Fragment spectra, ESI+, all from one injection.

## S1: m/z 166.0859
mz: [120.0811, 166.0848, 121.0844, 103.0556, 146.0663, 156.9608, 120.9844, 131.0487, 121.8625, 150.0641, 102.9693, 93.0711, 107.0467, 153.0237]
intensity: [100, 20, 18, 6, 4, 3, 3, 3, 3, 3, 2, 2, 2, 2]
ann: ["C8H10N+ (loss of CH2O2)", "C9H12NO2+ (precursor)", null, null, null, null, null, "C9H7O+ (loss of H2O + NH3)", null, null, null, null, null, null]
Interpretation: [M+H]+ of Phenylalanine (C9H11NO2); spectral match. NC(Cc1ccccc1)C(=O)O. RT = 33 s

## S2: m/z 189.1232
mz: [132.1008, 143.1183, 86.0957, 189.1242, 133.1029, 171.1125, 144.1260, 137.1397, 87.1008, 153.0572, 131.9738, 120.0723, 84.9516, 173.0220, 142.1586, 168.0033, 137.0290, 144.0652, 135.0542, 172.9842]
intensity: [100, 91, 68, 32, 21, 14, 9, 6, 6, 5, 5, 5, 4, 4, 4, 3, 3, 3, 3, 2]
ann: ["C6H14NO2+ (loss of C2H3NO)", "C7H15N2O+ (loss of CH2O2)", "C5H12N+ (loss of C3H5NO3)", "C8H17N2O3+ (precursor)", null, "C8H15N2O2+ (loss of H2O)", null, null, null, null, null, null, null, null, null, null, null, null, null, null]
Interpretation: C8H17N2O3+; most likely C8H16N2O3 as [M+H]+. No structure assigned. (p = 0.93). RT = 38 s.
Candidates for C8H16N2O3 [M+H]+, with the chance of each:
  Gly-Ile, CCC(C)C(NC(=O)CN)C(=O)O: 0.15
  Gly-Leu, CC(C)CC(NC(=O)CN)C(=O)O: 0.12
  not listed: 0.73

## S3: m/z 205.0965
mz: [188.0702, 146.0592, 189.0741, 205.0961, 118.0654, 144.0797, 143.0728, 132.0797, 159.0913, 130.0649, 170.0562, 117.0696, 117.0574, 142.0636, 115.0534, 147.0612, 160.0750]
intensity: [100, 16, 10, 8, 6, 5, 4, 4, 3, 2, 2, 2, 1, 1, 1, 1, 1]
ann: ["C11H10NO2+ (loss of NH3)", "C9H8NO+ (loss of C2H5NO)", null, "C11H13N2O2+ (precursor)", "C8H8N+ (loss of C3H5NO2)", "C10H10N+ (loss of CH3NO2)", null, "C9H10N+ (loss of C2H3NO2)", "C10H11N2+ (loss of CH2O2)", null, null, null, null, null, null, null, null]
Interpretation: [M+H]+ of Tryptophan (C11H12N2O2); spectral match. NC(Cc1c[nH]c2ccccc12)C(=O)O Alternative with the same formula: O=C(O)CNCc1c[nH]c2ccccc12. RT = 53 s

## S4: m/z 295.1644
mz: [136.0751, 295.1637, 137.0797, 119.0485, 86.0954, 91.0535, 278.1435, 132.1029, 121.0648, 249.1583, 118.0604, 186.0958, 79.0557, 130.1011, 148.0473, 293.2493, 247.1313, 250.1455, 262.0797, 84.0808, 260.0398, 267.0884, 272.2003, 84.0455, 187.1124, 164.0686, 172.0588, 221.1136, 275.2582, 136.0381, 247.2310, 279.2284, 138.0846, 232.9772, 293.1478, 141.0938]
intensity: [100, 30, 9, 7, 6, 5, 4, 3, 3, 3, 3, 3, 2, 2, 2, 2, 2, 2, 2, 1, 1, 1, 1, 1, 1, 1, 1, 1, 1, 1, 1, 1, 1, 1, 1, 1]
ann: ["C8H10NO+ (loss of C7H13NO3)", "C15H23N2O4+ (precursor)", null, "C8H7O+ (loss of C7H16N2O3)", "C5H12N+", "C7H7+", null, null, null, null, null, null, null, null, null, null, null, null, null, null, null, null, null, null, null, null, null, null, null, null, null, null, null, null, null, null]
Interpretation: [M+H]+ of C15H22N2O4: H-Tyr-Leu-OH, CC(C)CC(NC(=O)C(N)Cc1ccc(O)cc1)C(=O)O, or an isomer much like it. (p = 0.91). RT = 119 s.
Candidates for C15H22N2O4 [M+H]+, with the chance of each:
  H-Tyr-Leu-OH, CC(C)CC(NC(=O)C(N)Cc1ccc(O)cc1)C(=O)O: 0.39
  H-Tyr-Ile-OH, CCC(C)C(NC(=O)C(N)Cc1ccc(O)cc1)C(=O)O: 0.09
  not listed: 0.52

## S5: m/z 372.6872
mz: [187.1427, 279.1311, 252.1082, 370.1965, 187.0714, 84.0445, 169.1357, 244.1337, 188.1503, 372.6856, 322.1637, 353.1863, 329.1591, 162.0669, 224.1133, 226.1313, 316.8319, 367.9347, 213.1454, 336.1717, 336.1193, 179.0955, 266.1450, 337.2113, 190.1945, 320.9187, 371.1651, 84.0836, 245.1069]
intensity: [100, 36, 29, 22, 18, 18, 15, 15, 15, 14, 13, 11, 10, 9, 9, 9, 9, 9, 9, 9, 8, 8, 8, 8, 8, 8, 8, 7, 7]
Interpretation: Not annotated. RT = 131 s

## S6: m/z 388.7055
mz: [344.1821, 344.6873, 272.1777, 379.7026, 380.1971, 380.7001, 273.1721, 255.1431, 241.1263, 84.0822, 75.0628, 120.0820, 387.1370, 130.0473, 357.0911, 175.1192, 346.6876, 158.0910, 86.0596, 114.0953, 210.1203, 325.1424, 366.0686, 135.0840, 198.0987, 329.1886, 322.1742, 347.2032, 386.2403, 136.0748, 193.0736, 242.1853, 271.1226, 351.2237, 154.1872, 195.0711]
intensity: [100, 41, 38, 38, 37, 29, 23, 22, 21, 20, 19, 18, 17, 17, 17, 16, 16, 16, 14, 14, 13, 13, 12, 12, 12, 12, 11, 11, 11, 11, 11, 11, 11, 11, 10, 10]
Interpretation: No confident match or formula. RT = 133 s

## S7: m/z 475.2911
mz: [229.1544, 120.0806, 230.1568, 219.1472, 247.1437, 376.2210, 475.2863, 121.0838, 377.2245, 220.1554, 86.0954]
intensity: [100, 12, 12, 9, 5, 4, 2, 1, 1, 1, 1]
ann: ["C11H21N2O3+", "C8H10N+", null, null, "C14H19N2O2+", "C20H30N3O4+ (loss of C5H9NO)", "C25H39N4O5+ (precursor)", null, null, null, null]
Interpretation: C25H39N4O5+; most likely C25H38N4O5 as [M+H]+. No structure assigned. (p = 1.00). RT = 162 s.
Candidates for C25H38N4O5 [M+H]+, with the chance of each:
  CCC(C)C(NC(=O)C1CCCN1C(=O)C(Cc1ccccc1)NC(=O)C(N)C(C)C)C(=O)O (in silico): 0.12
  CC(C)CC(NC(=O)C1CCCN1C(=O)C(Cc1ccccc1)NC(=O)C(N)C(C)C)C(=O)O (in silico): 0.05
  not listed: 0.83

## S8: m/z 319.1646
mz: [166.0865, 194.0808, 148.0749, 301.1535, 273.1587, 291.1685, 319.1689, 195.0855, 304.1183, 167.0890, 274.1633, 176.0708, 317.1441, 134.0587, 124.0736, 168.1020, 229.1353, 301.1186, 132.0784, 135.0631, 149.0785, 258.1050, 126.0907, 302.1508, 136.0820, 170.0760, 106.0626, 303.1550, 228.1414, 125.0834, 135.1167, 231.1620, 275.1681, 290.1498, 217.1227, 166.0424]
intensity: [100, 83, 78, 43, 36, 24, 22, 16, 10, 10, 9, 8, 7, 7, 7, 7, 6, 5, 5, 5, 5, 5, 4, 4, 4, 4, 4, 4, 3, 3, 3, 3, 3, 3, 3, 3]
ann: ["C9H12NO2+ (loss of C8H11NO2)", "C10H12NO3+ (loss of C7H11NO)", "C9H10NO+ (loss of C8H13NO3)", "C17H21N2O3+ (loss of H2O)", "C16H21N2O2+ (loss of CH2O2)", "C16H23N2O3+ (loss of CO)", null, null, null, null, null, "C10H10NO2+ (loss of C7H13NO2)", null, null, null, "C9H14NO2+ (loss of C8H9NO2)", null, null, null, null, null, null, "C7H12NO+ (loss of C10H11NO3)", null, null, null, null, null, null, null, null, null, null, null, null, null]
Interpretation: C17H23N2O4+; most likely C17H22N2O4 as [M+H]+. No structure assigned. (p = 0.94). RT = 168 s

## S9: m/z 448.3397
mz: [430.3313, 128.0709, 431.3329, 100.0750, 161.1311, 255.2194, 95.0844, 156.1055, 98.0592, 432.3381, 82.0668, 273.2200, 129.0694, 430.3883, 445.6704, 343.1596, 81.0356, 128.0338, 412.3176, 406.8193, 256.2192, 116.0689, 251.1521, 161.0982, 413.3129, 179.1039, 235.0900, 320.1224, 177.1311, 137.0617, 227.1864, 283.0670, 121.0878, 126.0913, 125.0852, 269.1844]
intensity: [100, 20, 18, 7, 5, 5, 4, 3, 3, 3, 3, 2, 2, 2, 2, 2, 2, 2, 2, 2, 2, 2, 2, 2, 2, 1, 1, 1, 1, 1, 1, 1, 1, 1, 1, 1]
ann: ["C27H44NO3+ (loss of H2O)", "C6H10NO2+", null, "C5H10NO+", null, null, null, null, null, null, null, null, null, null, null, null, null, null, null, null, null, null, null, null, null, null, null, null, null, null, null, null, null, null, null, null]
Interpretation: The ion is C27H46NO4+. (p = 1.00). RT = 173 s

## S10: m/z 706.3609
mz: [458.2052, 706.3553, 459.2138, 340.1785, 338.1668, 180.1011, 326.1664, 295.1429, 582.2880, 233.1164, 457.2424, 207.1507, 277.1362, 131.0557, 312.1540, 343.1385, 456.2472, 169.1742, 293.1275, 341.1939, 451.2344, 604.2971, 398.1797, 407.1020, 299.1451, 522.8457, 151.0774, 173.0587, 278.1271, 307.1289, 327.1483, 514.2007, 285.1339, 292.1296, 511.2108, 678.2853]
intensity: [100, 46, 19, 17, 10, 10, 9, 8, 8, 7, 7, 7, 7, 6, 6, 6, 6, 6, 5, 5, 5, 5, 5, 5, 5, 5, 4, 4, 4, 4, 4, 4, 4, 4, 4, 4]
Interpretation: No annotation. RT = 181 s

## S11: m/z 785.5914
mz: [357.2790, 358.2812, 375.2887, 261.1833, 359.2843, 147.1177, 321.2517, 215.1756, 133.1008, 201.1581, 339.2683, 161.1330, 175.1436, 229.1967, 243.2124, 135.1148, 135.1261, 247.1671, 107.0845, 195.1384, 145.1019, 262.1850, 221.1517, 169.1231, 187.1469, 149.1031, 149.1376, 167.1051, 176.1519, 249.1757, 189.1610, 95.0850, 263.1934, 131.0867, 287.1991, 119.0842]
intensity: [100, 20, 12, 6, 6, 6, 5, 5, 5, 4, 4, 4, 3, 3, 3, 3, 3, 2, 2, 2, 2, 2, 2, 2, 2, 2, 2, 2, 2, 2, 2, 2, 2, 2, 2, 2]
ann: ["C24H37O2+", null, "C24H39O3+", "C17H25O2+", null, null, null, null, "C10H13+", null, "C24H35O+", null, null, null, null, null, null, null, null, null, null, null, null, null, null, null, null, null, null, null, null, null, null, null, null, null]
Interpretation: The ion is C48H81O8+. (p = 1.00). RT = 227 s

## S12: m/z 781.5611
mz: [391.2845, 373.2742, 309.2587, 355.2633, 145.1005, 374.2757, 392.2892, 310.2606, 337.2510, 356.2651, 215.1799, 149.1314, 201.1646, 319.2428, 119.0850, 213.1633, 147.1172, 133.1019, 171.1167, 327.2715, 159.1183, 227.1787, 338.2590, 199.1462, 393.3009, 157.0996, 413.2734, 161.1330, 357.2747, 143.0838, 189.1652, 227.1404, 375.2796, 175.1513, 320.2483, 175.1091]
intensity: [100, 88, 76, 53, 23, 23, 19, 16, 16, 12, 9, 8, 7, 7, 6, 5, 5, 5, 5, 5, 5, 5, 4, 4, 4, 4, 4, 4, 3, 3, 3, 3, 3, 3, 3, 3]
ann: ["C24H39O4+", "C24H37O3+", "C23H33+", "C24H35O2+", "C11H13+", null, null, null, "C24H33O+", null, "C16H23+", "C11H17+", "C15H21+", "C24H31+", "C9H11+", "C16H21+", "C11H15+", "C10H13+", "C13H15+", null, null, "C17H23+", null, null, "C24H41O4+", null, null, null, null, null, null, null, null, null, null, null]
Interpretation: The ion is C48H77O8+. (p = 1.00). RT = 233 s

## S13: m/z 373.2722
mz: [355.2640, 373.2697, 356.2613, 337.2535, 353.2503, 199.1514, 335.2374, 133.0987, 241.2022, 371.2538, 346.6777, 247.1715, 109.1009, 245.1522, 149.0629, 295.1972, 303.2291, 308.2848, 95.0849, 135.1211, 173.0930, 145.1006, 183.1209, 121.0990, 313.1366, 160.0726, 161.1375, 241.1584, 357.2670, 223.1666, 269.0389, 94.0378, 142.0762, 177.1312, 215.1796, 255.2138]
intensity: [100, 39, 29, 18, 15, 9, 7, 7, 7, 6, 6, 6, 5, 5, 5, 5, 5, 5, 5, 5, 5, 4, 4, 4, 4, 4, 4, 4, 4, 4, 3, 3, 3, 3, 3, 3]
ann: ["C24H35O2+ (loss of H2O)", "C24H37O3+ (precursor)", null, "C24H33O+ (loss of 2 H2O)", null, null, null, null, null, null, null, null, "C8H13+", "C16H21O2+ (loss of C8H16O)", null, null, null, null, "C7H11+", null, null, "C11H13+", null, null, null, null, null, null, null, null, null, null, null, null, null, null]
Interpretation: The ion is C24H37O3+. (p = 0.94). RT = 240 s

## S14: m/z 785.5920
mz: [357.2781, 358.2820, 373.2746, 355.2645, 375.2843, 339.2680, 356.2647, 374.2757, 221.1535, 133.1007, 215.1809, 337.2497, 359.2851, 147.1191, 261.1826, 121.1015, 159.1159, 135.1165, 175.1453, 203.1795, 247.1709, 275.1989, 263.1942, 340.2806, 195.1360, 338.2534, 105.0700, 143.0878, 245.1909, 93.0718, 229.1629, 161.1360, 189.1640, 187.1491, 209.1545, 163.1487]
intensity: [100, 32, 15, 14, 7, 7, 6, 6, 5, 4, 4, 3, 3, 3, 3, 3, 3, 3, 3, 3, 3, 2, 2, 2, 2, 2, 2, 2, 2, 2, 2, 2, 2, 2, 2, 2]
ann: ["C24H37O2+", null, "C24H37O3+", "C24H35O2+", null, "C24H35O+", null, null, "C14H21O2+", "C10H13+", null, null, null, null, null, null, null, null, null, null, null, null, null, null, null, null, null, null, null, null, null, null, null, null, null, null]
Interpretation: The ion is C48H81O8+. (p = 1.00). RT = 253 s.
Candidates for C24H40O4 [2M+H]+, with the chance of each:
  Deoxycholic acid, CC(CCC(=O)O)C1CCC2C3CCC4CC(O)CCC4(C)C3CC(O)C12C: 0.30
  ChenoDeoxyCholic acid, CC(CCC(=O)O)C1CCC2C3C(O)CC4CC(O)CCC4(C)C3CCC12C: 0.13
  Hyodeoxycholic acid, CC(CCC(=O)O)C1CCC2C3CC(O)C4CC(O)CCC4(C)C3CCC12C: 0.05
  CC(CCC(=O)O)C1CCC2C3CCC4CC(O)CCC4(C)C3C(O)CC12C: 0.04
  1beta,3alpha-Dihydroxy-5beta-cholan-24-oic Acid, CC(CCC(=O)O)C1CCC2C3CCC4CC(O)CC(O)C4(C)C3CCC12C: 0.03
  not listed: 0.45

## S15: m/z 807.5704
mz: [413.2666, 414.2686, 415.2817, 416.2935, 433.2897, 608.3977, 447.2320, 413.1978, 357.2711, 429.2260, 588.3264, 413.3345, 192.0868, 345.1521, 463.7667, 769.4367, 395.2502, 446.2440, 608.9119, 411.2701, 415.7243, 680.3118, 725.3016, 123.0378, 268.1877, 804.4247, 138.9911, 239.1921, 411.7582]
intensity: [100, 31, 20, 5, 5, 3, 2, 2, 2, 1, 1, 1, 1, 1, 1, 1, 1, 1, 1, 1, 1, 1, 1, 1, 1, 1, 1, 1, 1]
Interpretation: The ion is C48H80NaO8+. (p = 0.96). RT = 253 s.
Candidates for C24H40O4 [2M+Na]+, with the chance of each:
  ChenoDeoxyCholic acid, CC(CCC(=O)O)C1CCC2C3C(O)CC4CC(O)CCC4(C)C3CCC12C: 0.12
  Hyodeoxycholic acid, CC(CCC(=O)O)C1CCC2C3CC(O)C4CC(O)CCC4(C)C3CCC12C: 0.09
  CC(CCC(=O)O)C1CCC2C3CCC4CC(O)CCC4(C)C3C(O)CC12C: 0.07
  Isodeoxycholic acid, CC(CCC(=O)O)C1CCC2C3C(O)CC4CCCCC4(C)C3CC(O)C12C: 0.03
  not listed: 0.69

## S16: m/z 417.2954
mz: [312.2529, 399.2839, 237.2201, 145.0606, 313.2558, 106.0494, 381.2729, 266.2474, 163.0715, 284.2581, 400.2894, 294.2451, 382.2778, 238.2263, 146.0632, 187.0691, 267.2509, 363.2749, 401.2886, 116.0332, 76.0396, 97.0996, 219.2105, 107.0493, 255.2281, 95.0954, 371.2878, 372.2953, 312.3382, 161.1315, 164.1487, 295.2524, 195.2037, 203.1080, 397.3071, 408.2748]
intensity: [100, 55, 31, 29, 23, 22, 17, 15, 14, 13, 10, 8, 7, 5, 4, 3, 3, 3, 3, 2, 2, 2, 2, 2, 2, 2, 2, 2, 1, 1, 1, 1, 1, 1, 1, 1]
ann: ["C18H34NO3+ (loss of C3H7NO3)", "C21H39N2O5+ (loss of H2O)", "C16H29O+ (loss of C5H12N2O5)", "C5H9N2O3+", null, "C3H8NO3+", "C21H37N2O4+ (loss of 2 H2O)", "C17H32NO+ (loss of C4H9NO5)", "C5H11N2O4+", "C17H34NO2+ (loss of C4H7NO4)", null, null, null, null, null, null, null, null, null, null, null, null, null, null, null, null, null, null, null, null, null, null, null, null, null, null]
Interpretation: C21H41N2O6+; most likely C21H40N2O6 as [M+H]+. No structure assigned. (p = 0.98). RT = 270 s.
Candidates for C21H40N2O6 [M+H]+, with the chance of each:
  CCCCCCCCCCCCCC(O)CC(=O)NCC(=O)NC(CO)C(=O)O (in silico): 0.20
  CC(C)CCCCCCCCCCC(O)CC(=O)NCC(=O)NC(CO)C(=O)O (in silico): 0.04
  not listed: 0.76

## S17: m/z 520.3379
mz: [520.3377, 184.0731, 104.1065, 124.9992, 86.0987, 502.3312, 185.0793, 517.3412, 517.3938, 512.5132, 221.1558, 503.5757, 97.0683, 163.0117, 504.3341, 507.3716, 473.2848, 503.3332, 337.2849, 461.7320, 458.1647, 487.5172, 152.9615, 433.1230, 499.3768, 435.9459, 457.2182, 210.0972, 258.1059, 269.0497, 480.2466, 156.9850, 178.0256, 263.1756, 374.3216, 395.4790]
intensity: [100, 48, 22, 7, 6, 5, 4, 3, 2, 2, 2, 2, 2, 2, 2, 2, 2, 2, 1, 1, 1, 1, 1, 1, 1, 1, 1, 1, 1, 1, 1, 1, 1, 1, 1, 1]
ann: ["C26H51NO7P+ (precursor)", "C5H15NO4P+", "C5H14NO+", "C2H6O4P+", null, "C26H49NO6P+ (loss of H2O)", null, null, null, null, null, null, null, null, null, null, null, null, null, null, null, null, null, null, null, null, null, null, null, null, null, null, null, null, null, null]
Interpretation: LPC 18:2, C26H50NO7P, [M+H]+; lysophosphatidylcholine by its class-specific fragments. Double-bond position and branching are not determined. RT = 272 s

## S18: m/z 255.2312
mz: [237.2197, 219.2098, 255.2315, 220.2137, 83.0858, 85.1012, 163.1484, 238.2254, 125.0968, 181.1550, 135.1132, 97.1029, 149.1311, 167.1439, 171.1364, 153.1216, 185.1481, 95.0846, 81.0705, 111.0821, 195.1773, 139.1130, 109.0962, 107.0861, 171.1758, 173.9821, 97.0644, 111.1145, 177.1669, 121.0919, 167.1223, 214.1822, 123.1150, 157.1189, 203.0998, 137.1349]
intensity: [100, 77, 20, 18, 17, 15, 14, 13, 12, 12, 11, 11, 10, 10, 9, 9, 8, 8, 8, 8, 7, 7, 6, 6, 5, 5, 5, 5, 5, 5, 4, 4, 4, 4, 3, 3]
ann: ["C16H29O+ (loss of H2O)", "C16H27+ (loss of 2 H2O)", "C16H31O2+ (precursor)", null, "C6H11+ (loss of C10H20O2)", "C6H13+ (loss of C10H18O2)", null, null, "C8H13O+ (loss of C8H18O)", null, null, null, null, null, null, null, null, "C7H11+ (loss of C9H20O2)", "C6H9+ (loss of C10H22O2)", null, null, null, null, "C8H11+ (loss of C8H20O2)", null, null, "C6H9O+ (loss of C10H22O)", null, null, null, null, null, null, null, null, null]
Interpretation: The ion is C16H31O2+. Class: Lactones. (p = 1.00). RT = 278 s.
Candidates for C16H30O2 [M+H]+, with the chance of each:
  5-hexadecanolide, CCCCCCCCCCCC1CCCC(=O)O1: 0.35
  not listed: 0.65

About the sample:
Source: Homo sapiens
Instrument: maXis
Study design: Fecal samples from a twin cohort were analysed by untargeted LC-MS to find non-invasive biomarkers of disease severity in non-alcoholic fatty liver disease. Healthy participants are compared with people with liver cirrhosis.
Clinical group: healthy
Material: feces
Method: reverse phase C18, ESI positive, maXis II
Extract: methanol-water (1:1)
Dataset: twin study
Accession: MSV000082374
